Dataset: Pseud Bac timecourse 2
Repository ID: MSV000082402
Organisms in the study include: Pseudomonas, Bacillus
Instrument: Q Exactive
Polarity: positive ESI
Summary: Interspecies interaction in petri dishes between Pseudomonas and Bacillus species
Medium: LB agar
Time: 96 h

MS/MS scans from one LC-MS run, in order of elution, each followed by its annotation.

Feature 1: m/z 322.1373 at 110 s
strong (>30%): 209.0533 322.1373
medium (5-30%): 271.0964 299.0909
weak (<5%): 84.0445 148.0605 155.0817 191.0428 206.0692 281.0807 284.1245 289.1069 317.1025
C13H21N3NaO5+; most likely C13H21N3O5 as [M+Na]+. No structure assigned.
Peaks: 322.1373 precursor | 284.1245 C12H18N3O5+ loss of CH3Na | 209.0533 C7H10N2NaO4+

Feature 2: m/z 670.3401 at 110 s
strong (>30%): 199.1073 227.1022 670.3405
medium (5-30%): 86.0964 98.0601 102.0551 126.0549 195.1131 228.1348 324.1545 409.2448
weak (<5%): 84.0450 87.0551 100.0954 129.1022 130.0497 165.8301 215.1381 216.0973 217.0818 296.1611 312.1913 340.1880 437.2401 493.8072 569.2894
C29H48N7O11+; most likely C29H47N7O11 as [M+H]+. No structure assigned. Likely class: Polypeptides.
Peaks: 670.3405 precursor | 324.1545 C15H22N3O5+ | 312.1913 C15H26N3O4+ | 228.1348 C10H18N3O3+ | 227.1022 C10H15N2O4+ | 217.0818 C8H13N2O5+ | 216.0973 C8H14N3O4+ | 199.1073 C9H15N2O3+ | 195.1131 C10H15N2O2+ | 130.0497 C5H8NO3+ | 129.1022 C6H13N2O+ | 126.0549 C6H8NO2+ | 102.0551 C4H8NO2+ | 98.0601 C5H8NO+ | 87.0551 C3H7N2O+ | 86.0964 C5H12N+ | 84.0450 C4H6NO+

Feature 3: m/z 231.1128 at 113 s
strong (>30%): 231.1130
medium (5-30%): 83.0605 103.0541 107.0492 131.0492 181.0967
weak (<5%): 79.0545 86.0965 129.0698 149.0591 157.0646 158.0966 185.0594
The ion is C13H15N2O2+.
Peaks: 231.1130 precursor | 185.0594 C12H9O2+ loss of CH6N2 | 181.0967 C9H13N2O2+ loss of C4H2 | 158.0966 C11H12N+ loss of C2H3NO2 | 157.0646 C11H9O+ loss of C2H6N2O | 131.0492 C9H7O+ | 129.0698 C10H9+ | 107.0492 C7H7O+ | 103.0541 C8H7+ | 83.0605 C4H7N2+ | 79.0545 C6H7+

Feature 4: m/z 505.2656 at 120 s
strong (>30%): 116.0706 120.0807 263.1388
The ion is C25H37N4O7+.
Peaks: 263.1388 C14H19N2O3+ | 120.0807 C8H10N+ | 116.0706 C5H10NO2+

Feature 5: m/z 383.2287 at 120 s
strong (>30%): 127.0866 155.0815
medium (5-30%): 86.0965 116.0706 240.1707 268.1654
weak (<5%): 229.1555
C18H31N4O5+; most likely C18H30N4O5 as [M+H]+. No structure assigned. Likely class: Polypeptides.
Peaks: 268.1654 C13H22N3O3+ | 240.1707 C12H22N3O2+ | 155.0815 C7H11N2O2+ | 127.0866 C6H11N2O+ | 116.0706 C5H10NO2+ | 86.0965 C5H12N+
Candidates for C18H30N4O5 [M+H]+, with the chance of each: CCC(C)C(NC(=O)C1CCCN1C(=O)CN)C(=O)N1CCCC1C(=O)O, p=0.18 | CC(C)CC(NC(=O)C1CCCN1C(=O)CN)C(=O)N1CCCC1C(=O)O (in silico), p=0.08 | something else, p=0.74

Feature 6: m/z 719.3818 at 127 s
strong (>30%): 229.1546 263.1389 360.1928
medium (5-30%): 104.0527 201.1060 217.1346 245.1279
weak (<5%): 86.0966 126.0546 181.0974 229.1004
No confident match or formula.

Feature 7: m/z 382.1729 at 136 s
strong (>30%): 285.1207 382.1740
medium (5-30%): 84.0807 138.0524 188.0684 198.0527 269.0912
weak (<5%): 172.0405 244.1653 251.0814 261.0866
The ion is C19H25N3NaO4+. May be an in-source fragment.
Peaks: 382.1740 precursor | 285.1207 C14H18N2NaO3+ loss of C5H7NO | 269.0912 C15H13N2O3+ | 261.0866 C13H13N2O4+ | 244.1653 C11H22N3O3+ | 198.0527 C10H9NNaO2+ | 188.0684 C9H11NNaO2+ | 138.0524 C5H9NNaO2+ | 84.0807 C5H10N+

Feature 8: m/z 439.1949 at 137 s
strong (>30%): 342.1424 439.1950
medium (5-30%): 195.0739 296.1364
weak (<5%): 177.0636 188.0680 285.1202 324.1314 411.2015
C21H28N4NaO5+; most likely C21H28N4O5 as [M+Na]+. No structure assigned.
Peaks: 439.1950 precursor | 342.1424 C16H21N3NaO4+ loss of C5H7NO | 324.1314 C16H19N3NaO3+ | 296.1364 C15H19N3NaO2+ | 195.0739 C7H12N2NaO3+ | 188.0680 C9H11NNaO2+ | 177.0636 C7H10N2NaO2+
Candidates for C21H28N4O5 [M+Na]+, with the chance of each: NCC(=O)N1CCCC1C(=O)NC(Cc1ccccc1)C(=O)N1CCCC1C(=O)O (in silico), p=0.16 | something else, p=0.84
